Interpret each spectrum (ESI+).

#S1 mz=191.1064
peakList = [(79.0544, 50, "C6H7+ loss of C6H8O2"), (91.0542, 85, "C7H7+ loss of C5H8O2"), (93.0699, 47, "C7H9+ loss of C5H6O2"), (105.0701, 94, "C8H9+ loss of C4H6O2"), (105.9630, 34), (107.0856, 36), (116.0495, 42), (116.9659, 46), (117.0701, 70, "C9H9+ loss of C3H6O2"), (119.0856, 98, "C9H11+ loss of C3H4O2"), (121.0647, 40, "C8H9O+ loss of C4H6O"), (121.9660, 31), (129.0700, 71, "C10H9+ loss of C2H6O2"), (131.0856, 999, "C10H11+ loss of C2H4O2"), (132.0887, 90), (133.0651, 66, "C9H9O+ loss of C3H6O"), (139.9824, 66), (145.0645, 53, "C10H9O+ loss of C2H6O"), (145.1013, 484, "C11H13+ loss of CH2O2"), (146.0602, 557), (146.1045, 77), (147.0805, 76, "C10H11O+ loss of C2H4O"), (148.0521, 48), (149.0963, 145, "C10H13O+ loss of C2H2O"), (163.0754, 251, "C10H11O2+ loss of C2H4"), (163.1117, 74, "C11H15O+ loss of CO"), (164.0787, 31), (167.9771, 123), (172.0395, 237), (173.0423, 45), (173.0962, 204, "C12H13O+ loss of H2O"), (174.0548, 38), (191.1066, 650, "C12H15O2+ precursor")]
Result: Composition C12H15O2+; not identified further. Possibly formed in the source. Confidence 0.99. Elutes at 2.1 min.

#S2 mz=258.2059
peakList = [(70.0655, 34, "C4H8N+ loss of C10H20O3"), (81.0700, 15), (95.0855, 18, "C7H11+ loss of C7H17NO3"), (222.1854, 70, "C14H24NO+ loss of 2 H2O"), (240.1958, 439, "C14H26NO2+ loss of H2O"), (241.1991, 77), (258.2062, 999, "C14H28NO3+ precursor")]
Result: Ion C14H28NO3+, likely [M+H]+ of C14H27NO3; structure open. Confidence 0.94. Elutes at 2.2 min.
Chance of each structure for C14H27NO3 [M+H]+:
- CC1NC(CCCCCCCC(=O)O)CCC1O (21%)
- none of these (79%)

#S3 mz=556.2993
peakList = [(70.0655, 397, "C4H8N+"), (72.0811, 257, "C4H10N+"), (74.0603, 103, "C3H8NO+"), (84.0808, 31), (86.0966, 52, "C5H12N+"), (110.0713, 101, "C5H8N3+"), (116.0706, 150, "C5H10NO2+"), (156.0769, 183, "C6H10N3O2+"), (209.0922, 120, "C10H13N2O3+"), (213.1234, 999, "C10H17N2O3+"), (214.1269, 100), (227.1028, 126, "C10H15N2O4+"), (326.1707, 55, "C15H24N3O5+")]
Result: Ion C25H42N5O9+, likely [M+H]+ of C25H41N5O9; structure open. Class: Polypeptides. Confidence 0.98. Elutes at 2.2 min.
Chance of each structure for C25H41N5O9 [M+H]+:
- CC(=O)NC(C(=O)NC(C(=O)NC(C(=O)N1CCCC1C(=O)N1CCCC1C(=O)O)C(C)C)C(C)O)C(C)O (in silico) (20%)
- none of these (80%)

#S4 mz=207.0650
peakList = [(84.9598, 34), (91.0543, 298, "C7H7+ loss of C4H4O4"), (95.0855, 169), (119.0492, 690, "C8H7O+ loss of C3H4O3"), (119.0854, 40), (120.0525, 64), (123.0804, 91, "C8H11O+ loss of C3O3"), (147.0441, 649, "C9H7O2+ loss of C2H4O2"), (148.0474, 69), (149.0962, 58), (157.0397, 60), (175.0390, 999, "C10H7O3+ loss of CH4O"), (176.0424, 131), (179.0702, 47, "C10H11O3+ loss of CO"), (188.0343, 65), (189.1275, 31), (192.0416, 95), (207.0653, 409, "C11H11O4+ precursor")]
Result: Composition C11H11O4+; not identified further. Class: Cinnamic acids and derivatives. Confidence 1.00. Elutes at 2.2 min.

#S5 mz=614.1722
peakList = [(119.0492, 87, "C8H7O+"), (147.0440, 124, "C9H7O2+"), (175.0390, 465, "C10H7O3+"), (176.0423, 47), (181.0495, 124, "C9H9O4+"), (207.0653, 999, "C11H11O4+"), (208.0685, 119)]
Result: Composition C26H32NO16+; not identified further. Confidence 0.94. Elutes at 2.2 min.

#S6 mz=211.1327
peakList = [(67.0545, 104, "C5H7+ loss of C7H12O3"), (69.0702, 107, "C5H9+ (*CC=CCC)"), (71.0495, 298, "C4H7O+ loss of C8H12O2"), (79.0546, 53, "C6H7+ loss of C6H12O3"), (81.0701, 124, "C6H9+ loss of C6H10O3"), (83.0493, 35, "C5H7O+ loss of C7H12O2"), (84.0810, 39), (85.0650, 42, "C5H9O+ loss of C7H10O2"), (91.0543, 217, "C7H7+ loss of C5H12O3"), (93.0700, 88, "C7H9+ loss of C5H10O3"), (95.0491, 41, "C6H7O+ loss of C6H12O2"), (105.0700, 153, "C8H9+ loss of C4H10O3"), (107.0856, 96, "C8H11+ loss of C4H8O3"), (109.0650, 61, "C7H9O+ loss of C5H10O2"), (109.1012, 59, "C8H13+ loss of C4H6O3"), (119.0856, 81, "C9H11+ loss of C3H8O3"), (121.1012, 58, "C9H13+ loss of C3H6O3"), (131.0855, 101, "C10H11+ loss of C2H8O3"), (133.0646, 35), (133.1012, 999, "C10H13+ loss of C2H6O3"), (134.1045, 139), (137.0598, 64, "C8H9O2+ loss of C4H10O"), (147.0805, 38), (147.1169, 234, "C11H15+ loss of CH2O2 + H2O"), (149.0965, 53, "C10H13O+ loss of C2H6O2"), (151.1119, 448, "C10H15O+ (*C1CCC(=O)C1CC=CCC)"), (152.1153, 61), (155.0704, 118, "C8H11O3+ (*CC1C(=O)CCC1CC(=O)O)"), (165.1271, 59, "C11H17O+ loss of CH2O2"), (167.0709, 51), (168.0768, 49), (175.1118, 213, "C12H15O+ loss of 2 H2O"), (176.1152, 38), (193.1223, 324, "C12H17O2+ loss of H2O"), (194.1265, 57), (211.1316, 168, "C12H19O3+ precursor")]
Result: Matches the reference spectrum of Jasmonic acid. Formula C12H18O3, ion [M+H]+, structure CCC=CCC1C(=O)CCC1CC(=O)O. Belongs to Fatty Acyls. Elutes at 2.3 min.

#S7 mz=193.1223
peakList = [(55.0548, 83, "C4H7+ loss of C8H10O2"), (56.9653, 70), (58.0656, 280), (59.0496, 62, "C3H7O+ loss of C9H10O"), (67.0545, 70, "C5H7+ loss of C7H10O2"), (69.0703, 51, "C5H9+ loss of C7H8O2"), (72.0812, 82), (81.0700, 41, "C6H9+ loss of C6H8O2"), (83.0860, 36), (91.0542, 197, "C7H7+ loss of C5H10O2"), (105.0698, 159, "C8H9+ loss of C4H8O2"), (119.0859, 83, "C9H11+ loss of C3H6O2"), (123.0439, 227, "C7H7O2+ loss of C5H10"), (131.0855, 122, "C10H11+ loss of C2H6O2"), (132.0887, 43), (133.0646, 145, "C9H9O+ loss of C3H8O"), (133.1012, 947, "C10H13+ loss of C2H4O2"), (134.1047, 117), (135.0440, 999, "C8H7O2+ loss of C4H10"), (146.0602, 150), (147.0802, 44, "C10H11O+ loss of C2H6O"), (147.1169, 110, "C11H15+ loss of CH2O2"), (149.0598, 321, "C9H9O2+ loss of C3H8"), (150.1275, 76), (160.0279, 41), (161.0595, 85), (165.0909, 161, "C10H13O2+ loss of C2H4"), (170.9732, 44), (175.1113, 130, "C12H15O+ loss of H2O"), (193.1219, 216, "C12H17O2+ precursor")]
Result: Composition C12H17O2+; not identified further. Confidence 0.99. Elutes at 2.3 min.

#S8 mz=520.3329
peakList = [(87.0441, 84, "C4H7O2+"), (89.0598, 999, "C4H9O2+ (*CCOCCO)"), (90.0630, 38), (131.0703, 33, "C6H11O3+"), (133.0859, 584, "C6H13O3+ (*CCOCCOCCO)"), (134.0892, 31), (177.1121, 166, "C8H17O4+ (*CCOCCOCCOCCO)"), (503.3058, 48, "C22H47O12+ loss of NH3")]
Result: Neutral formula C22H46O12 ([M+NH4]+); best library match undecaethylene glycol, SMILES OCCOCCOCCOCCOCCOCCOCCOCCOCCOCCOCCO. Belongs to Organooxygen compounds. Elutes at 2.4 min.

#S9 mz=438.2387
peakList = [(70.0654, 55), (72.0811, 540, "C4H10N+"), (86.0965, 80), (119.0491, 49, "C8H7O+"), (129.1385, 36, "C7H17N2+"), (132.0654, 37), (147.0440, 958, "C9H7O2+"), (148.0473, 84), (201.0545, 489), (203.1177, 82, "C12H15N2O+"), (204.1020, 999, "C12H14NO2+"), (205.1052, 120), (218.1176, 51), (221.1285, 130, "C12H17N2O2+"), (245.1493, 35), (256.0602, 334), (274.1911, 71, "C16H24N3O+ loss of C9H8O3"), (275.1744, 237, "C16H23N2O2+ loss of C9H9NO2"), (276.1779, 46), (291.0648, 68), (292.2014, 736, "C16H26N3O2+ loss of C9H6O2"), (293.2045, 132), (298.1067, 128), (323.0909, 301), (421.2142, 31), (422.1599, 217), (438.2385, 376, "C25H32N3O4+ precursor")]
Result: [M+H]+ of C25H31N3O4. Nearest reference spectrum Dicoumaroyl Spermidine, O=C(C=Cc1ccc(O)cc1)NCCCCNCCCNC(=O)C=Cc1ccc(O)cc1; the fit is partial, so an isomer is as likely. Class: Benzenoids / Benzene and substituted derivatives. Elutes at 2.4 min.

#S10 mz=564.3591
peakList = [(87.0442, 108, "C4H7O2+"), (89.0598, 999, "C4H9O2+ (*CCOCCO)"), (90.0630, 37), (131.0704, 31, "C6H11O3+"), (133.0859, 616, "C6H13O3+ (*CCOCCOCCO)"), (134.0892, 37), (177.1122, 164, "C8H17O4+ (*CCOCCOCCOCCO)")]
Result: Neutral formula C24H50O13 ([M+NH4]+); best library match dodecaethylene glycol, SMILES OCCOCCOCCOCCOCCOCCOCCOCCOCCOCCOCCOCCO. Compound class: Organic oxygen compounds > Organooxygen compounds. Elutes at 2.4 min.

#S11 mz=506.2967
peakList = [(70.0655, 237, "C4H8N+"), (72.0811, 497, "C4H10N+"), (83.0605, 114, "C4H7N2+"), (84.0446, 333, "C4H6NO+"), (84.0810, 122, "C5H10N+"), (85.0286, 33), (86.0966, 999, "C5H12N+"), (87.1000, 52), (101.0710, 719, "C4H9N2O+"), (110.0714, 64, "C5H8N3+"), (116.0705, 57, "C5H10NO2+"), (117.1021, 76, "C5H13N2O+"), (120.0808, 263, "C8H10N+"), (129.1019, 60, "C6H13N2O+"), (130.0499, 43, "C5H8NO3+"), (136.0760, 36), (147.0768, 41, "C5H11N2O3+"), (166.0865, 305, "C9H12NO2+"), (167.0902, 32), (185.1650, 481, "C10H21N2O+"), (186.1680, 45), (213.1599, 260, "C11H21N2O2+"), (228.1343, 123, "C10H18N3O3+"), (230.1301, 31), (231.1128, 276, "C13H15N2O2+"), (232.1171, 39), (251.0919, 31), (259.1078, 32), (276.1340, 864, "C14H18N3O3+"), (277.1159, 551, "C12H15N5O3+•"), (278.1217, 88), (294.1445, 307, "C14H20N3O4+"), (295.1469, 62), (341.2185, 185, "C16H29N4O4+ loss of C9H11NO2"), (393.2134, 33), (423.3215, 67)]
Result: Ion C25H40N5O6+, likely [M+H]+ of C25H39N5O6; structure open. Class: Polypeptides. Confidence 0.99. Elutes at 2.4 min.
Chance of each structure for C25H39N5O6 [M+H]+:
- CCC(C)C(N)C(=O)NC(C(=O)NC(CCC(N)=O)C(=O)NC(Cc1ccccc1)C(=O)O)C(C)C (in silico) (20%)
- none of these (80%)

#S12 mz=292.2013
peakList = [(72.0811, 505, "C4H10N+"), (147.0440, 391, "C9H7O2+ loss of C7H19N3"), (148.0473, 36), (204.1020, 999, "C12H14NO2+ loss of C4H12N2"), (205.1053, 139), (221.1287, 121, "C12H17N2O2+ loss of C4H9N"), (275.1750, 242, "C16H23N2O2+ loss of NH3"), (276.1782, 51), (292.2015, 383, "C16H26N3O2+ precursor")]
Result: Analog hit: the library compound | NCCCCNCCCNC(=O)C=Cc1ccccc1 | [M+H]+ | delta +15.9949 | +O. Likely C16H25N3O2, observed as [M+H]+. Probably an extra oxygen (hydroxylated or oxidized form); the site is not known. May be an in-source fragment of S9. Elutes at 2.5 min.

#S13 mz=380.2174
peakList = [(74.0603, 71, "C3H8NO+"), (86.0966, 203, "C5H12N+"), (101.0710, 167, "C4H9N2O+"), (120.0808, 75, "C8H10N+"), (142.1227, 41, "C8H16NO+"), (143.1179, 61, "C7H15N2O+"), (166.0864, 68, "C9H12NO2+"), (187.1442, 999, "C9H19N2O2+ loss of C10H11NO3"), (188.1477, 102), (215.1393, 209, "C10H19N2O3+ loss of C9H11NO2")]
Result: Ion C19H30N3O5+, likely [M+H]+ of C19H29N3O5; structure open. Class: Polypeptides. Confidence 1.00. Elutes at 2.5 min.
Chance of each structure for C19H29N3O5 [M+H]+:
- Thr-Ile-Phe, CCC(C)C(NC(=O)C(N)C(C)O)C(=O)NC(Cc1ccccc1)C(=O)O (44%)
- Thr-Leu-Phe, CC(C)CC(NC(=O)C(N)C(C)O)C(=O)NC(Cc1ccccc1)C(=O)O (7%)
- none of these (49%)

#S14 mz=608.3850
peakList = [(87.0442, 121, "C4H7O2+"), (89.0598, 999, "C4H9O2+"), (90.0630, 36), (131.0703, 41), (133.0859, 584, "C6H13O3+"), (134.0892, 34), (177.1122, 152, "C8H17O4+")]
Result: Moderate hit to HO-PEG13-OH, OCCOCCOCCOCCOCCOCCOCCOCCOCCOCCOCCOCCOCCO; C26H54O14 as [M+NH4]+. The formula is firmer than the structure. Elutes at 2.5 min.

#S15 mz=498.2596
peakList = [(72.0811, 157), (145.0284, 231, "C9H5O2+"), (177.0547, 999, "C10H9O3+ feruloyl acylium"), (178.0581, 98), (233.1284, 50), (234.1125, 576, "C13H16NO3+ (*CCCNC(=O)C=Cc1ccc(O)c(OC)c1)"), (235.1158, 76), (248.1279, 44), (251.1387, 53), (304.2014, 65), (305.1841, 103), (322.2122, 430, "C17H28N3O3+ loss of C10H8O3"), (323.2155, 81), (498.2599, 281, "C27H36N3O6+ precursor")]
Result: Level 2: Di-feruloyl-spermidine | C27H35N3O6 | [M+H]+ | COc1cc(C=CC(=O)NCCCCNCCCNC(=O)C=Cc2ccc(O)c(OC)c2)ccc1O Regioisomers cannot be ruled out by MS2. Class: Phenols. Elutes at 2.6 min.

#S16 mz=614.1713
peakList = [(70.0655, 80), (72.0811, 45), (84.0445, 35), (84.0810, 41), (86.0965, 119), (119.0492, 93, "C8H7O+"), (120.0808, 42), (126.0219, 30), (129.1022, 35), (147.0441, 104, "C9H7O2+"), (175.0391, 480, "C10H7O3+"), (176.0426, 41), (181.0498, 100, "C9H9O4+"), (207.0653, 999, "C11H11O4+"), (208.0685, 125), (337.2523, 39), (462.2684, 51)]
Result: Composition C26H32NO16+; not identified further. Confidence 0.94. Elutes at 2.8 min.

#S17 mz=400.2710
peakList = [(57.0703, 47, "C4H9+"), (60.0813, 90, "C3H10N+"), (67.0546, 45, "C5H7+"), (69.0704, 55, "C5H9+"), (70.0654, 72, "C4H8N+"), (72.0812, 144, "C4H10N+"), (79.0545, 40, "C6H7+"), (81.0701, 90, "C6H9+"), (83.0857, 69, "C6H11+"), (84.0810, 84, "C5H10N+"), (85.0286, 365, "C4H5O2+"), (85.0649, 72, "C5H9O+"), (86.0965, 99, "C5H12N+"), (91.0543, 47, "C7H7+"), (93.0700, 75, "C7H9+"), (95.0857, 79, "C7H11+"), (97.0648, 43, "C6H9O+"), (105.0703, 60, "C8H9+"), (107.0855, 45, "C8H11+"), (109.0649, 56, "C7H9O+"), (110.0713, 46), (116.0706, 41, "C5H10NO2+"), (119.0854, 75, "C9H11+"), (123.0804, 49, "C8H11O+"), (130.0502, 56, "C5H8NO3+"), (133.1009, 44, "C10H13+"), (145.1017, 38, "C11H13+"), (151.0754, 41, "C9H11O2+"), (159.1171, 41, "C12H15+"), (161.1330, 71, "C12H17+"), (283.0589, 67), (311.2198, 45), (329.2105, 97, "C21H29O3+ loss of H9NO3"), (339.2502, 62), (381.3110, 66), (400.2730, 999, "C21H38NO6+ precursor")]
Result: [M+H]+ of CAR 14:2;O2, C21H37NO6 (rule-based lipid annotation). Elutes at 2.9 min.

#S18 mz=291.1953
peakList = [(55.0548, 145, "C4H7+"), (67.0546, 307, "C5H7+"), (69.0702, 183, "C5H9+"), (79.0544, 239, "C6H7+"), (81.0337, 257, "C5H5O+"), (81.0700, 535, "C6H9+"), (91.0543, 206, "C7H7+"), (93.0701, 219, "C7H9+ loss of C11H18O3"), (95.0492, 150, "C6H7O+ loss of C12H20O2"), (95.0856, 225, "C7H11+ loss of C11H16O3"), (105.0700, 288, "C8H9+ loss of C10H18O3"), (107.0491, 132, "C7H7O+ loss of C11H20O2"), (107.0856, 281, "C8H11+ loss of C10H16O3"), (109.0648, 440, "C7H9O+ loss of C11H18O2"), (109.1012, 280, "C8H13+ loss of C10H14O3"), (117.0696, 160, "C9H9+ loss of C9H18O3"), (119.0855, 278, "C9H11+ loss of C9H16O3"), (121.0648, 371, "C8H9O+ loss of C10H18O2"), (121.1010, 195, "C9H13+ loss of C9H14O3"), (122.0268, 127), (123.0807, 145, "C8H11O+ loss of C10H16O2"), (123.1168, 133, "C9H15+ loss of C9H12O3"), (131.0854, 212, "C10H11+ loss of C8H16O3"), (133.1013, 212, "C10H13+ loss of C8H14O3"), (135.0804, 348, "C9H11O+ loss of C9H16O2"), (143.0856, 144, "C11H11+ loss of C7H16O3"), (144.1021, 153), (145.1013, 201, "C11H13+ loss of C7H14O3"), (147.0803, 163, "C10H11O+ loss of C8H16O2"), (147.1169, 232, "C11H15+ loss of C7H12O3"), (149.0963, 277, "C10H13O+ loss of C8H14O2"), (157.1012, 158, "C12H13+ loss of C6H14O3"), (159.1168, 155, "C12H15+ loss of C6H12O3"), (161.0959, 151, "C11H13O+ loss of C7H14O2"), (273.1846, 532, "C18H25O2+ loss of H2O"), (291.1947, 999, "C18H27O3+ precursor")]
Result: Level 4: C18H27O3+. Elutes at 3.0 min.

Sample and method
Species: Mus musculus
MS platform: Q Exactive
Study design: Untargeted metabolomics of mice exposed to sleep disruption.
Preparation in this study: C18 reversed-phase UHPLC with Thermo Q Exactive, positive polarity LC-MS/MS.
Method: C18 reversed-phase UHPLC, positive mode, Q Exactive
Treatment: sleep disruption (group not specified)
Strain: C57BL/6N
Data set: ONR MouseStudy
